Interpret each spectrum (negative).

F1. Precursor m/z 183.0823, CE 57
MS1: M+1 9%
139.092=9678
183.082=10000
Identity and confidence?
No annotation. tR 2.4 min.

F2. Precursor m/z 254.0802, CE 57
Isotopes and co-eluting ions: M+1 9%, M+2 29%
71.014=478 C3H3O2- loss of C6H14ClNO3
71.050=731 C4H7O- from *C(C)(C)CO
88.040=4016 C3H6NO2- loss of C6H11ClO3
146.082=2583 C6H12NO3- from *NC(=O)C(O)C(C)(C)CO
218.103=10000 C9H16NO5- loss of HCl
Identity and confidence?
pantothenic acid, CC(C)(CO)C(O)C(=O)NCCC(=O)O; C9H17NO5, [M+Cl]-. No standard was run. Class: Organooxygen compounds. tR 3.4 min.
Structure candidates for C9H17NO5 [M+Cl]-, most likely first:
  pantothenic acid, CC(C)(CO)C(O)C(=O)NCCC(=O)O (0.97)
  not listed (0.03)

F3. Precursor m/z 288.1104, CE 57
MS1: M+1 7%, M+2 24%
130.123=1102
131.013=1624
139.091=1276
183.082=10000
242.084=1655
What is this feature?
Unassigned. tR 2.9 min.

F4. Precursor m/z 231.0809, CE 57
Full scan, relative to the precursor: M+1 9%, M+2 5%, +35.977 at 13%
74.025=8687 C2H4NO2- loss of C7H11NOS
96.082=419 C6H10N- loss of C3H5NO3S
111.057=335
141.103=533 C7H13N2O- loss of C2H2O2S
153.103=4199 C8H13N2O- loss of CH2O2S
185.093=3867 C8H13N2O3- loss of CH2S
197.093=10000 C9H13N2O3- loss of H2S
231.081=1870 precursor
What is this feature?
The ion is C9H15N2O3S-. Class: Carboxylic acids and derivatives. tR 1.6 min.

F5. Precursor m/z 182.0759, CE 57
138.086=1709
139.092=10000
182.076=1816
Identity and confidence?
No confident match or formula. tR 3.1 min.

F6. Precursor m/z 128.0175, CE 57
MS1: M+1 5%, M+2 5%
51.050=804
57.975=10000 CNS- loss of C4H6O
58.996=1514 C2H3S- loss of C3H3NO
74.991=788 C2H3OS- loss of C3H3N
84.046=1113 C4H6NO- loss of CS
86.007=2585 C3H4NS- loss of C2H2O
101.007=9438 C4H5OS- loss of HCN
128.018=4668 precursor
Best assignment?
The ion is C5H6NOS-. tR 2.4 min.

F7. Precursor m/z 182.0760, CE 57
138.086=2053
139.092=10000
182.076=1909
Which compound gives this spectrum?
Unassigned. tR 2.9 min.

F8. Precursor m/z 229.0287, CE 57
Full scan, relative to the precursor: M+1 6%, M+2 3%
57.975=7549 CNS- loss of C7H9NO4
74.025=10000 C2H4NO2- loss of C6H5NO2S
97.041=2393 C4H5N2O- loss of C4H4O3S
100.004=3513 C3H2NO3- loss of C5H7NOS
109.040=3667 C5H5N2O- loss of C3H4O3S
128.017=1965 C5H6NOS- loss of C3H3NO3
142.020=2118 C5H6N2OS-•
186.010=4099 C6H6N2O3S-•
187.018=2820 C6H7N2O3S- loss of C2H2O
195.041=2463 C8H7N2O4- loss of H2S
What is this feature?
The ion is C8H9N2O4S-. Class: Carboxylic acids and derivatives. tR 2.8 min.

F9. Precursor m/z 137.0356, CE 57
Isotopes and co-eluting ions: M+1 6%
66.035=376
93.046=10000 C5H5N2- loss of CO2
137.036=1534 precursor
Annotation?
Ion C6H5N2O2-, likely [M-H]- of C6H6N2O2; structure open. tR 1.7 min.
Structure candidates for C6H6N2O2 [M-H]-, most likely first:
  2-aminonicotinic acid, Nc1ncccc1C(=O)O (0.31)
  6-aminonicotinic acid, Nc1ccc(C(=O)O)cn1 (0.06)
  Urocanic acid, O=C(O)C=Cc1cnc[nH]1 (0.04)
  not listed (0.59)

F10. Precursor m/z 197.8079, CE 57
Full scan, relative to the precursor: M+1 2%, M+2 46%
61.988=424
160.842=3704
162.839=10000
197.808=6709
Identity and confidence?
Unassigned. tR 2.0 min.

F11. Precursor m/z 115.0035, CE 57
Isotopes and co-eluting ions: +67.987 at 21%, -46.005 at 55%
71.010=1636
71.014=10000 C3H3O2- loss of CO2
74.939=1663
99.926=6372
What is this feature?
The ion is C4H3O4-. tR 1.8 min.

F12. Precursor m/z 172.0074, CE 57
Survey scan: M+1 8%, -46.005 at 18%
57.976=9414 CNS- loss of C5H6O3
58.996=2681 C2H3S- loss of C4H3NO3
63.011=2396 C4HN-•
94.030=4087 C5H4NO- loss of CH2O2S
101.007=8979 C4H5OS- loss of C2HNO2
128.018=10000 C5H6NOS- loss of CO2
Identity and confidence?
The ion is C6H6NO3S-. tR 2.5 min.

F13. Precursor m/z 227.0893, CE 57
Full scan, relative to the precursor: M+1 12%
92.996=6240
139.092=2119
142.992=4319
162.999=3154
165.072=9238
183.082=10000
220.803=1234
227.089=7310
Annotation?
Not annotated. tR 3.0 min.

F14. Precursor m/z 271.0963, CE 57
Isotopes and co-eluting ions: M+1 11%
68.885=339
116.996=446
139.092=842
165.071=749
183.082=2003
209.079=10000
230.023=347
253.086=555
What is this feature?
Not annotated. tR 2.9 min.

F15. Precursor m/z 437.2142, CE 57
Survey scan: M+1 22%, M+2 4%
71.014=535 C3H3O2-
71.050=764 C4H7O-
88.040=4229 C3H6NO2-
146.082=2688 C6H12NO3-
218.080=555
218.103=10000 C9H16NO5-
286.960=307
What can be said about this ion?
The ion is C18H33N2O10-. tR 3.4 min.

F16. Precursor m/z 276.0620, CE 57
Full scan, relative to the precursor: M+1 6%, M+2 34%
71.014=1115 C3H3O2-
71.050=2603 C4H7O-
88.040=9736 C3H6NO2- loss of C6H10ClNaO3
103.854=645
130.164=605
146.082=5400 C6H12NO3- loss of C3H4ClNaO2
218.103=10000 C9H16NO5- loss of ClNa
218.127=764
276.062=6504 precursor
Annotation?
The ion is C9H16ClNNaO5-. Another ion of the same compound would help confirm this. tR 3.3 min.

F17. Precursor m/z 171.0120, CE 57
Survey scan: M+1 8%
58.003=187
61.988=944
79.957=5703
83.911=177
92.996=407
104.995=312
107.050=1772 C7H7O- loss of O2S
124.891=5068
142.992=202
171.012=10000 precursor
Identity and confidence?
The ion is C7H7O3S-. Class: Benzene and substituted derivatives. tR 2.3 min.

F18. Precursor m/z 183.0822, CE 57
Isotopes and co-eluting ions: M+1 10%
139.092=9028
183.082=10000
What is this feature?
Not annotated. tR 2.8 min.

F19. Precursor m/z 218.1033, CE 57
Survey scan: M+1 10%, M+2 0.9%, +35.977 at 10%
71.014=1008 C3H3O2- loss of C6H13NO3
71.050=2097 C4H7O- from *C(C)(C)CO
88.040=10000 C3H6NO2- loss of C6H10O3
99.045=630 C5H7O2- loss of C4H9NO3
146.082=5210 C6H12NO3- from *NC(=O)C(O)C(C)(C)CO
218.103=5347 precursor
What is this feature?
Level 2: pantothenic acid | C9H17NO5 | [M-H]- | CC(C)(CO)C(O)C(=O)NCCC(=O)O May be an in-source fragment of F16. tR 3.4 min.

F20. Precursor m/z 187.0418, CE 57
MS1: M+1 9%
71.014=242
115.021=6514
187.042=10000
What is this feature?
Not annotated. tR 3.4 min.

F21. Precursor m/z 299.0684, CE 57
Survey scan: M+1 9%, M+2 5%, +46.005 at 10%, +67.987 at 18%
74.025=5776 C2H4NO2-
116.996=803
126.905=1719
153.103=4382 C8H13N2O- loss of C2H3NaO4S
185.093=2153 C8H13N2O3- loss of C2H3NaO2S
197.093=6392 C9H13N2O3- loss of CH3NaO2S
231.081=10000 C9H15N2O3S- loss of CHNaO2
253.064=753
284.967=814
299.070=1440 precursor
Annotation?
The ion is C10H16N2NaO5S-. Another ion of the same compound would help confirm this. tR 1.7 min.

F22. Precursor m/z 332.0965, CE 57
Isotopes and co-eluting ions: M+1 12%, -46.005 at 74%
52.937=881
68.996=7847 CF3-
72.020=1013
83.995=1232
112.986=10000 C2F3O2-
172.079=1515 C5H12F2NO3- loss of C6H5FO4
205.820=1031
222.011=1287
226.089=5781 C8H14F2NO4- loss of C3H3FO3
268.209=1017
Annotation?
The ion is C11H17F3NO7-. Class: Organooxygen compounds. Another ion of the same compound would help confirm this. tR 3.3 min.

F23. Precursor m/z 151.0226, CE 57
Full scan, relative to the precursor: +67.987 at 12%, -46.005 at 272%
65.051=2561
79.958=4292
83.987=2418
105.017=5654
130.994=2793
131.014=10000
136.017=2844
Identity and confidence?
No confident match or formula. tR 3.0 min.

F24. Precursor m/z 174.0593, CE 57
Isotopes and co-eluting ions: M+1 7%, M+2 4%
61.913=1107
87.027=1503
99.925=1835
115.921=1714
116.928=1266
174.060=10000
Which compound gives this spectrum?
Unassigned. tR 2.7 min.

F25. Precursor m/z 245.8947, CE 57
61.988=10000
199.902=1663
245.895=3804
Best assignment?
Unknown. tR 1.9 min.

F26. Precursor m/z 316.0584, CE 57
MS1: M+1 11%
61.988=10000
74.025=2395 C2H4NO2-
153.103=1148 C8H13N2O- loss of CH2NNaO5S
185.093=849 C8H13N2O3- loss of CH2NNaO3S
197.093=2186
231.081=2693
316.059=4644 precursor
Annotation?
The ion is C9H15N3NaO6S-. Another ion of the same compound would help confirm this. tR 2.4 min.

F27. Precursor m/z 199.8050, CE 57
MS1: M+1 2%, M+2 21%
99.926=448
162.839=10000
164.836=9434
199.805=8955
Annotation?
Unassigned. tR 1.6 min.

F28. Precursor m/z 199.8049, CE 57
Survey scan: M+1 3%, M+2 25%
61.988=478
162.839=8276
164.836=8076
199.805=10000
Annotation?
Unknown. tR 1.9 min.

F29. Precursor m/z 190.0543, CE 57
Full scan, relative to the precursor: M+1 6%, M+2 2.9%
84.045=2467 C4H6NO- loss of C3H6O2S
87.925=543
98.061=2277 C5H8NO- loss of C2H4O2S
102.949=942
112.041=946 C5H6NO2- loss of C2H6OS
142.051=7671 C6H8NO3- loss of CH4S
143.866=1164
146.939=896
148.044=10000 C5H10NO2S- loss of C2H2O
190.054=7446 precursor
Best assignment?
[M-H]-, C7H13NO3S, CSCCC(NC(C)=O)C(=O)O, N-acetyl-dl-methionine [level 2]. Compound class: Organic acids and derivatives > Carboxylic acids and derivatives. tR 3.0 min.

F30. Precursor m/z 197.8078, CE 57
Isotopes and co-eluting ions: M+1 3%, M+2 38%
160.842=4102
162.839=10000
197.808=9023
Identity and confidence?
Not annotated. tR 2.8 min.

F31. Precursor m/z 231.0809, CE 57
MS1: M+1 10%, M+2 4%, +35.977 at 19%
74.025=10000 C2H4NO2- loss of C7H11NOS
96.082=419 C6H10N- loss of C3H5NO3S
111.056=493 C5H7N2O- loss of C4H8O2S
141.103=617 C7H13N2O- loss of C2H2O2S
153.103=4141 C8H13N2O- loss of CH2O2S
185.093=3628 C8H13N2O3- loss of CH2S
197.093=9370 C9H13N2O3- loss of H2S
231.081=1838 precursor
Identity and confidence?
The ion is C9H15N2O3S-. Class: Carboxylic acids and derivatives. tR 2.5 min.

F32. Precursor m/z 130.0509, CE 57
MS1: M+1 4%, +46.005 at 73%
58.030=8438 C2H4NO- loss of C3H4O2
69.034=901 C4H5O- loss of CH3NO2
87.045=10000 C4H7O2- loss of HNCO
88.040=5312 C3H6NO2- loss of C2H2O
88.123=955
130.051=1296 precursor
What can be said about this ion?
The ion is C5H8NO3-. tR 2.7 min.

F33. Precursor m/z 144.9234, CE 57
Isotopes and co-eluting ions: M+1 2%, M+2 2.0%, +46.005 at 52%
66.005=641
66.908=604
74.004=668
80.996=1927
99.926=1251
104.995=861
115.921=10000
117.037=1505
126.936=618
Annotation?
No confident match or formula. tR 2.7 min.

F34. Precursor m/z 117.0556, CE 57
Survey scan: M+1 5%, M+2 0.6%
59.014=10000 C2H3O2- loss of C3H6O
99.926=2095
117.056=2191 precursor
Annotation?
The ion is C5H9O3-. tR 1.5 min.

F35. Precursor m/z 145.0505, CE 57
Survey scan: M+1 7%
81.034=2372 C5H5O- loss of CH2O2 + H2O
83.050=7217 C5H7O- loss of CH2O3
99.926=558
101.061=10000 C5H9O2- loss of CO2
115.921=3997
145.051=3416 precursor
Best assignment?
The ion is C6H9O4-. tR 2.1 min.

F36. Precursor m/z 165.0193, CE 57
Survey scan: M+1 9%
121.029=10000 C7H5O2- loss of CO2
165.019=1149 precursor
Which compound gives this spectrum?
Ion C8H5O4-, likely [M-H]- of C8H6O4; structure open. tR 1.7 min.

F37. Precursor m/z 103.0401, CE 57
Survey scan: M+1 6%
57.034=449 C3H5O- loss of CH2O2
73.029=10000 C3H5O2- loss of CH2O
83.988=375
103.040=1483 precursor
What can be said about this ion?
The ion is C4H7O3-. tR 1.7 min.

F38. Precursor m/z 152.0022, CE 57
56.912=325
77.969=349
79.092=338
79.957=10000
88.040=3745 C3H6NO2- loss of O2S
132.012=734
152.002=2068 precursor
What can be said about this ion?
Ion C3H6NO4S-, likely [M-H]- of C3H7NO4S; structure open. tR 3.2 min.
Structure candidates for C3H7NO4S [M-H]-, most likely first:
  2-amino-1-oxopropane-1-sulfonic acid, CC(N)C(=O)S(=O)(=O)O (0.32)
  dimethylamino(oxo)methanesulfonic acid, CN(C)C(=O)S(=O)(=O)O (0.13)
  2-(methylamino)-2-oxoethanesulfonic acid, CNC(=O)CS(=O)(=O)O (0.07)
  not listed (0.48)

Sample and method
Organism or sample type: Homo sapiens
MS platform: Thermo Q Exactive HF hybrid Orbitrap
Sample metadata: treatment: mock infection (DMEM only); material: A549 cells; strain: A549; time: 4 days; genotype: Human
Study: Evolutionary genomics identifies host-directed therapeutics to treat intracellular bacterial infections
